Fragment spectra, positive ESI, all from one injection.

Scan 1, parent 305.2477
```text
95.0861,29 [C7H11+]
97.1045,27
121.1021,59 [C9H13+]
135.1185,44
149.1324,50 [C11H17+]
163.1486,67 [C12H19+]
217.1596,49 [C15H21O+ (C5H12O lost)]
263.2005,63 [C17H27O2+ (C3H6 lost)]
285.3033,24
305.2491,100 [precursor]
```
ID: Ion formula C20H33O2+; adduct and structure open. Confidence 1.00. RT 6.0 min.

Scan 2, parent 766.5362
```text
87.0442,8 [C4H7O2+]
89.0592,23 [C4H9O2+]
121.0650,5 [C8H9O+]
133.0862,27
177.1132,13
247.2063,20 [C17H27O+]
291.2332,17 [C19H31O2+]
397.2686,8
749.5026,8 [C39H73O13+ (NH3 lost)]
766.5303,100 [precursor]
```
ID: Ion formula C39H76NO13+; adduct and structure open. Confidence 0.93. RT 6.3 min.

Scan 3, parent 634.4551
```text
89.0600,13 [C4H9O2+]
121.0649,4 [C8H9O+]
133.0860,18
165.0905,4 [C10H13O2+]
177.1124,8
247.2067,11 [C17H27O+]
291.2327,10 [C19H31O2+]
617.4274,20 [C33H61O10+ (NH3 lost)]
618.4297,8
634.4515,100
```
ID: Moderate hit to Nonoxynol-9, CCCCCCCCCc1ccc(OCCOCCOCCOCCOCCOCCOCCOCCOCCO)cc1; C33H60O10 as [M+NH4]+. The formula is firmer than the structure. Class: Benzenoids > Phenol ethers. RT 6.4 min.

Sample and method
Organism or sample type: Homo sapiens
Acquired on: maXis impact HD
Sample: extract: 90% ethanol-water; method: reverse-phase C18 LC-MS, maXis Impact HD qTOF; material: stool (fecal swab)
Dataset: American Gut Phase 1 - Metabolomics
Keywords: human, stool, fecal, metabolome
MassIVE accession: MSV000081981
